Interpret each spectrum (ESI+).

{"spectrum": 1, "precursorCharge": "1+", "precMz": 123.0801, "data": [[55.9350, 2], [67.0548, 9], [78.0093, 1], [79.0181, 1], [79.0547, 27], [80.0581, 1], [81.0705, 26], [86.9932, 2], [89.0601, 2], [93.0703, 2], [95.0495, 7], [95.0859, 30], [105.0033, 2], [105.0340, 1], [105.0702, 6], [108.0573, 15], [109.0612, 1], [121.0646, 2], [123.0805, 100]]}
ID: Ion formula C8H11O+; adduct and structure open. Confidence 1.00. Retention time: 45 s.
Assigned peaks: 67.0548: C5H7+ (loss of C3H4O) | 79.0181: C5H3O+ (loss of C3H8) | 79.0547: C6H7+ (loss of C2H4O) | 81.0705: C6H9+ (loss of C2H2O) | 93.0703: C7H9+ (loss of CH2O) | 95.0495: C6H7O+ (loss of C2H4) | 95.0859: C7H11+ (loss of CO) | 105.0702: C8H9+ (loss of H2O) | 108.0573: C7H8O+• | 123.0805: C8H11O+ precursor

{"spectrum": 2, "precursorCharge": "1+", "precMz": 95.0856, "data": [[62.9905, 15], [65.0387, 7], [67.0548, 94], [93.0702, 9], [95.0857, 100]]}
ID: Ion formula C7H11+; adduct and structure open. Confidence 0.90. Retention time: 29 s.
Assigned peaks: 65.0387: C5H5+ (loss of C2H6) | 67.0548: C5H7+ (loss of C2H4) | 95.0857: C7H11+ precursor

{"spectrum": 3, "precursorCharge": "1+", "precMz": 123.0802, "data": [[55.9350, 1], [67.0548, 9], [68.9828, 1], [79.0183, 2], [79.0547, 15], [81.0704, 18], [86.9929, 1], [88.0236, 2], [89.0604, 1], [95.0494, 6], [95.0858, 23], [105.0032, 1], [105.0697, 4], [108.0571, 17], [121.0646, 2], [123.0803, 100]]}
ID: Ion formula C8H11O+; adduct and structure open. Likely class: Phenols. Confidence 1.00. Retention time: 35 s.
Assigned peaks: 67.0548: C5H7+ (loss of C3H4O) | 79.0183: C5H3O+ (loss of C3H8) | 79.0547: C6H7+ (loss of C2H4O) | 81.0704: C6H9+ (loss of C2H2O) | 95.0494: C6H7O+ (loss of C2H4) | 95.0858: C7H11+ (loss of CO) | 105.0697: C8H9+ (loss of H2O) | 108.0571: C7H8O+• | 123.0803: C8H11O+ precursor

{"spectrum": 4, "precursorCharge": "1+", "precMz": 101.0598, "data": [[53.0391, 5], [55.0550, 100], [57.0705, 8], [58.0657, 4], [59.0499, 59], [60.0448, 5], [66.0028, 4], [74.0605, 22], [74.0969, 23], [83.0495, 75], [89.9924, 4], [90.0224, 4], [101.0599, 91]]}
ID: Ion formula C5H9O2+; adduct and structure open. Possibly formed in the source. Confidence 1.00. Retention time: 36 s.
Assigned peaks: 53.0391: C4H5+ (loss of CH4O2) | 55.0550: C4H7+ (loss of CH2O2) | 57.0705: C4H9+ (loss of CO2) | 59.0499: C3H7O+ (loss of C2H2O) | 83.0495: C5H7O+ (loss of H2O) | 101.0599: C5H9O2+ precursor

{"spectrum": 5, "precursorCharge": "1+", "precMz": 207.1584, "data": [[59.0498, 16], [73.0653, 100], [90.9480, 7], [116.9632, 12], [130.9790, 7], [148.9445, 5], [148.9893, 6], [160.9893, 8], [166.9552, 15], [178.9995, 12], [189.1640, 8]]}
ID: C10H23O4+; most likely C10H22O4 as [M+H]+. No structure assigned. Likely class: Organooxygen compounds. Confidence 0.93. Retention time: 29 s.
Assigned peaks: 59.0498: C3H7O+ (loss of C7H16O3) | 73.0653: C4H9O+ (loss of C6H14O3)
Candidates for C10H22O4 [M+H]+, with the chance of each: COCC(C)OCC(C)OCC(C)O: 0.42 | 2-[2-(2-methoxypropoxy)propoxy]propan-1-ol, COC(C)COC(C)COC(C)CO: 0.08 | 1-[2-(2-methoxypropoxy)propoxy]propan-2-ol, COC(C)COC(C)COCC(C)O: 0.04 | 1-[2-(1-methoxypropan-2-yloxy)propoxy]propan-2-ol, COCC(C)OC(C)COCC(C)O: 0.03 | 1-[1-(2-methoxypropoxy)propan-2-yloxy]propan-2-ol, COC(C)COCC(C)OCC(C)O: 0.03 | not listed: 0.40

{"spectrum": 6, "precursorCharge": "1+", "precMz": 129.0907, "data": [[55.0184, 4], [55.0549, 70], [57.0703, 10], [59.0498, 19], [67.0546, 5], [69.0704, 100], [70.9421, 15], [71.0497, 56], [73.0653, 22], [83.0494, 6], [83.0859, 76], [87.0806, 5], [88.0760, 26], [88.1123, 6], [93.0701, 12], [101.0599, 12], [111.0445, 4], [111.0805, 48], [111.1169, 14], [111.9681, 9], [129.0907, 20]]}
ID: C7H13O2+; most likely C7H12O2 as [M+H]+. No structure assigned. Confidence 0.92. Retention time: 33 s.
Assigned peaks: 55.0184: C3H3O+ (loss of C4H10O) | 55.0549: C4H7+ (loss of C3H6O2) | 57.0703: C4H9+ (loss of C3H4O2) | 59.0498: C3H7O+ (loss of C4H6O) | 67.0546: C5H7+ (loss of C2H6O2) | 69.0704: C5H9+ (loss of C2H4O2) | 71.0497: C4H7O+ (loss of C3H6O) | 73.0653: C4H9O+ (loss of C3H4O) | 83.0494: C5H7O+ (loss of C2H6O) | 83.0859: C6H11+ (loss of CH2O2) | 87.0806: C5H11O+ (loss of C2H2O) | 93.0701: C7H9+ (loss of 2 H2O) | 101.0599: C5H9O2+ (loss of C2H4) | 111.0805: C7H11O+ (loss of H2O) | 129.0907: C7H13O2+ precursor

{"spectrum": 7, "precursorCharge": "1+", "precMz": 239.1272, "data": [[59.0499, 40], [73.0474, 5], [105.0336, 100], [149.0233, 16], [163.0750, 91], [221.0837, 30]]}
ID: C13H19O4+; most likely C13H18O4 as [M+H]+. No structure assigned. Confidence 0.97. Retention time: 37 s.
Assigned peaks: 59.0499: C3H7O+ (loss of C10H12O3) | 105.0336: C7H5O+ (loss of C6H14O3) | 163.0750: C10H11O2+ (loss of C3H8O2)
Candidates for C13H18O4 [M+H]+, with the chance of each: 2-[2-(2-methoxyethoxy)ethoxy]-1-phenylethanone, COCCOCCOCC(=O)c1ccccc1: 0.14 | 1-(2-hydroxypropoxy)propan-2-yl benzoate, CC(O)COCC(C)OC(=O)c1ccccc1: 0.09 | not listed: 0.77

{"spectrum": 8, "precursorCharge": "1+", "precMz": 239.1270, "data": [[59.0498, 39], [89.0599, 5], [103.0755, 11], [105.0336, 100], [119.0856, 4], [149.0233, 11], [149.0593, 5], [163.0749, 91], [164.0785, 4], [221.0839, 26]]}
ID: C13H19O4+; most likely C13H18O4 as [M+H]+. No structure assigned. Confidence 0.98. Retention time: 59 s.
Assigned peaks: 59.0498: C3H7O+ (loss of C10H12O3) | 89.0599: C4H9O2+ (loss of C9H10O2) | 103.0755: C5H11O2+ (loss of C8H8O2) | 105.0336: C7H5O+ (loss of C6H14O3) | 119.0856: C9H11+ (loss of C4H8O4) | 149.0593: C9H9O2+ (loss of C4H10O2) | 163.0749: C10H11O2+ (loss of C3H8O2)
Candidates for C13H18O4 [M+H]+, with the chance of each: 2-[2-(2-methoxyethoxy)ethoxy]-1-phenylethanone, COCCOCCOCC(=O)c1ccccc1: 0.14 | 1-(2-hydroxypropoxy)propan-2-yl benzoate, CC(O)COCC(C)OC(=O)c1ccccc1: 0.09 | not listed: 0.77

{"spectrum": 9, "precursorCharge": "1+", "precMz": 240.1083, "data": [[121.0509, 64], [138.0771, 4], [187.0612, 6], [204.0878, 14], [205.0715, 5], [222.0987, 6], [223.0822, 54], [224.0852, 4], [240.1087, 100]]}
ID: C9H14N5O3+; most likely C9H13N5O3 as [M+H]+. No structure assigned. Likely class: Imidazopyrimidines. Confidence 0.98. Retention time: 78 s.
Assigned peaks: 121.0509: C5H5N4+ (loss of C4H9NO3) | 138.0771: C5H8N5+ (loss of C4H6O3) | 187.0612: C9H7N4O+ (loss of 2 H2O + NH3) | 204.0878: C9H10N5O+ (loss of 2 H2O) | 205.0715: C9H9N4O2+ (loss of H2O + NH3) | 222.0987: C9H12N5O2+ (loss of H2O) | 223.0822: C9H11N4O3+ (loss of NH3) | 240.1087: C9H14N5O3+ precursor

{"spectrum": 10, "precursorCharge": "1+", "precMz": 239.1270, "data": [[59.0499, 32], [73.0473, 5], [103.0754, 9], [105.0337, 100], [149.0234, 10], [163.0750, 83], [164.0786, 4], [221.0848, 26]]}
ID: C13H19O4+; most likely C13H18O4 as [M+H]+. No structure assigned. Confidence 0.98. Retention time: 27 s.
Assigned peaks: 59.0499: C3H7O+ (loss of C10H12O3) | 103.0754: C5H11O2+ (loss of C8H8O2) | 105.0337: C7H5O+ (loss of C6H14O3) | 163.0750: C10H11O2+ (loss of C3H8O2)
Candidates for C13H18O4 [M+H]+, with the chance of each: 2-[2-(2-methoxyethoxy)ethoxy]-1-phenylethanone, COCCOCCOCC(=O)c1ccccc1: 0.14 | 1-(2-hydroxypropoxy)propan-2-yl benzoate, CC(O)COCC(C)OC(=O)c1ccccc1: 0.09 | not listed: 0.77

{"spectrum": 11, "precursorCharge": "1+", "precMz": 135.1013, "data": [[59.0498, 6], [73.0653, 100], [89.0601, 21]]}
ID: Ion formula C6H15O3+; adduct and structure open. Confidence 1.00. Retention time: 53 s.
Assigned peaks: 59.0498: C3H7O+ (loss of C3H8O2) | 73.0653: C4H9O+ (loss of C2H6O2) | 89.0601: C4H9O2+ (loss of C2H6O)

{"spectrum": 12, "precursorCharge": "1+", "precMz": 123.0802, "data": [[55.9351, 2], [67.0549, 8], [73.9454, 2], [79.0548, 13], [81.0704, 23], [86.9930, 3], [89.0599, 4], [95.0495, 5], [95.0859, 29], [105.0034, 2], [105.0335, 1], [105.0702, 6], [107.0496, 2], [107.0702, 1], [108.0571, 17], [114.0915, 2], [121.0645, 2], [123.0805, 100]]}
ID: Ion formula C8H11O+; adduct and structure open. Likely class: Phenols. Confidence 1.00. Retention time: 56 s.
Assigned peaks: 67.0549: C5H7+ (loss of C3H4O) | 79.0548: C6H7+ (loss of C2H4O) | 81.0704: C6H9+ (loss of C2H2O) | 95.0495: C6H7O+ (loss of C2H4) | 95.0859: C7H11+ (loss of CO) | 105.0702: C8H9+ (loss of H2O) | 107.0496: C7H7O+ (loss of CH4) | 108.0571: C7H8O+• | 123.0805: C8H11O+ precursor

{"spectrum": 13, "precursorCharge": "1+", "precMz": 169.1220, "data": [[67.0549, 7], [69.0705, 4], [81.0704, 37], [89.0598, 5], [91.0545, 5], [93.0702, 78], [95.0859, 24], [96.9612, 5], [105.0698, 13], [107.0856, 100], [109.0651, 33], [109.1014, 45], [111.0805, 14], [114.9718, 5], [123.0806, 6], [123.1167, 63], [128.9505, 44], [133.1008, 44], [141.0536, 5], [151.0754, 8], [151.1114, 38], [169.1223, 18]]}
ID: C10H17O2+; most likely C10H16O2 as [M+H]+. No structure assigned. Confidence 0.95. Retention time: 53 s.
Assigned peaks: 67.0549: C5H7+ (loss of C5H10O2) | 69.0705: C5H9+ (loss of C5H8O2) | 81.0704: C6H9+ (loss of C4H8O2) | 91.0545: C7H7+ (loss of C3H10O2) | 93.0702: C7H9+ (loss of C3H8O2) | 95.0859: C7H11+ (loss of C3H6O2) | 105.0698: C8H9+ (loss of C2H8O2) | 107.0856: C8H11+ (loss of C2H6O2) | 109.0651: C7H9O+ (loss of C3H8O) | 109.1014: C8H13+ (loss of C2H4O2) | 111.0805: C7H11O+ (loss of C3H6O) | 123.0806: C8H11O+ (loss of C2H6O) | 123.1167: C9H15+ (loss of CH2O2) | 133.1008: C10H13+ (loss of 2 H2O) | 151.1114: C10H15O+ (loss of H2O) | 169.1223: C10H17O2+ precursor

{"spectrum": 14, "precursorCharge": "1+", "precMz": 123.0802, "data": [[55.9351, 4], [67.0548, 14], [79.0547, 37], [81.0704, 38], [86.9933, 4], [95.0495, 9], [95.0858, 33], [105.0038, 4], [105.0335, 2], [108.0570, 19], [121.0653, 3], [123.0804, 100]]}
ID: Ion formula C8H11O+; adduct and structure open. Confidence 1.00. Retention time: 14 s.
Assigned peaks: 67.0548: C5H7+ (loss of C3H4O) | 79.0547: C6H7+ (loss of C2H4O) | 81.0704: C6H9+ (loss of C2H2O) | 95.0495: C6H7O+ (loss of C2H4) | 95.0858: C7H11+ (loss of CO) | 108.0570: C7H8O+• | 123.0804: C8H11O+ precursor

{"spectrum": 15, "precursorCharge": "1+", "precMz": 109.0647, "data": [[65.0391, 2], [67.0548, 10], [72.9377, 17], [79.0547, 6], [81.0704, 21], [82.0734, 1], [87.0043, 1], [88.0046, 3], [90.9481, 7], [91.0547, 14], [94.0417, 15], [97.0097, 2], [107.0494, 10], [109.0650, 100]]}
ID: C7H9O+; most likely C7H8O as [M+H]+. No structure assigned. Confidence 0.99. Retention time: 34 s.
Assigned peaks: 65.0391: C5H5+ (loss of C2H4O) | 67.0548: C5H7+ (loss of C2H2O) | 79.0547: C6H7+ (loss of CH2O) | 81.0704: C6H9+ (loss of CO) | 91.0547: C7H7+ (loss of H2O) | 94.0417: C6H6O+• | 109.0650: C7H9O+ precursor

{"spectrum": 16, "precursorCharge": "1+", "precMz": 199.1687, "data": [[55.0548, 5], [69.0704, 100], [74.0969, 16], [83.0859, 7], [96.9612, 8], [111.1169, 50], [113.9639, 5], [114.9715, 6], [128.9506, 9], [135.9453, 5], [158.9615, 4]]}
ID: C12H23O2+; most likely C12H22O2 as [M+H]+. No structure assigned. Confidence 0.90. Retention time: 45 s.
Assigned peaks: 55.0548: C4H7+ (loss of C8H16O2) | 69.0704: C5H9+ (loss of C7H14O2) | 83.0859: C6H11+ (loss of C6H12O2) | 111.1169: C8H15+ (loss of C4H8O2)

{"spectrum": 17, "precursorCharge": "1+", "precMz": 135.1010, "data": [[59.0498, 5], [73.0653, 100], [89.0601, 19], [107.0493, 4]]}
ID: Ion formula C6H15O3+; adduct and structure open. Confidence 1.00. Retention time: 32 s.
Assigned peaks: 59.0498: C3H7O+ (loss of C3H8O2) | 73.0653: C4H9O+ (loss of C2H6O2) | 89.0601: C4H9O2+ (loss of C2H6O)

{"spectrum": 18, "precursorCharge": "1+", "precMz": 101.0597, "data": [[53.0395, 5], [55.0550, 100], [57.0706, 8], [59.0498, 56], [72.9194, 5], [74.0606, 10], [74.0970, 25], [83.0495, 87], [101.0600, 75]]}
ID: C5H9O2+; most likely C5H8O2 as [M+H]+. No structure assigned. Confidence 0.98. Retention time: 57 s.
Assigned peaks: 53.0395: C4H5+ (loss of CH4O2) | 55.0550: C4H7+ (loss of CH2O2) | 57.0706: C4H9+ (loss of CO2) | 59.0498: C3H7O+ (loss of C2H2O) | 83.0495: C5H7O+ (loss of H2O) | 101.0600: C5H9O2+ precursor
Candidates for C5H8O2 [M+H]+, with the chance of each: Acetylacetone, CC(=O)CC(C)=O: 0.35 | 4-Oxopentanal, CC(=O)CCC=O: 0.10 | Glutaraldehyde, O=CCCCC=O: 0.09 | not listed: 0.46

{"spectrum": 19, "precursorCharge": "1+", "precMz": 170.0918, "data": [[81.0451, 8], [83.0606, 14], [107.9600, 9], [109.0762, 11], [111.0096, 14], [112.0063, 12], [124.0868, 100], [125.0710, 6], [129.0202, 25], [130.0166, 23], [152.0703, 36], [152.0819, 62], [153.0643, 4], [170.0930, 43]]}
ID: C7H12N3O2+; most likely C7H11N3O2 as [M+H]+. No structure assigned. Confidence 0.97. Retention time: 79 s.
Assigned peaks: 81.0451: C4H5N2+ (loss of C3H7NO2) | 83.0606: C4H7N2+ (loss of C3H5NO2) | 109.0762: C6H9N2+ (loss of CH3NO2) | 124.0868: C6H10N3+ (loss of CH2O2) | 125.0710: C6H9N2O+ (loss of CH3NO) | 152.0819: C7H10N3O+ (loss of H2O) | 170.0930: C7H12N3O2+ precursor

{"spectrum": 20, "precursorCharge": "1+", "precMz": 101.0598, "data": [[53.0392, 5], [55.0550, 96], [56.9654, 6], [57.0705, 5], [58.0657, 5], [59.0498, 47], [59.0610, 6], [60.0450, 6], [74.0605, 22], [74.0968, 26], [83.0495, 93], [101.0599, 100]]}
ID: Ion formula C5H9O2+; adduct and structure open. Possibly formed in the source. Confidence 1.00. Retention time: 24 s.
Assigned peaks: 53.0392: C4H5+ (loss of CH4O2) | 55.0550: C4H7+ (loss of CH2O2) | 57.0705: C4H9+ (loss of CO2) | 59.0498: C3H7O+ (loss of C2H2O) | 83.0495: C5H7O+ (loss of H2O) | 101.0599: C5H9O2+ precursor

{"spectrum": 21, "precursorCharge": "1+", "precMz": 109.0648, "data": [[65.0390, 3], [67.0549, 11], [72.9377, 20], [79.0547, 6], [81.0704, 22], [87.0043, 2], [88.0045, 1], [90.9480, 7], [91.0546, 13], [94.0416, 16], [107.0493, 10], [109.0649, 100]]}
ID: C7H9O+; most likely C7H8O as [M+H]+. No structure assigned. Confidence 0.99. Retention time: 45 s.
Assigned peaks: 65.0390: C5H5+ (loss of C2H4O) | 67.0549: C5H7+ (loss of C2H2O) | 79.0547: C6H7+ (loss of CH2O) | 81.0704: C6H9+ (loss of CO) | 91.0546: C7H7+ (loss of H2O) | 94.0416: C6H6O+• | 109.0649: C7H9O+ precursor

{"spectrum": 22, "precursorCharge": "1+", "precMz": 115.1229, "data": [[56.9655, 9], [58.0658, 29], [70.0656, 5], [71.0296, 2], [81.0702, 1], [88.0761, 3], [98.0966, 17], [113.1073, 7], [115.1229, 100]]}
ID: Ion formula C6H15N2+; adduct and structure open. Confidence 1.00. Retention time: 78 s.
Assigned peaks: 58.0658: C3H8N+ (loss of C3H7N) | 70.0656: C4H8N+ (loss of C2H7N) | 98.0966: C6H12N+ (loss of NH3) | 115.1229: C6H15N2+ precursor

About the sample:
Listed for the study as a whole: Bacteria, Fungi
Acquired on: Q Exactive Plus
Study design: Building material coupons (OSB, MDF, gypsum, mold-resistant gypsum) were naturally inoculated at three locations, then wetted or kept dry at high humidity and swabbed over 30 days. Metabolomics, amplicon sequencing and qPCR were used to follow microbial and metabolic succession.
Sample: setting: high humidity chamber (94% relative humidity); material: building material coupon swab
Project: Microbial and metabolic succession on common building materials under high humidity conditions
Tags: metabolomics, built environment
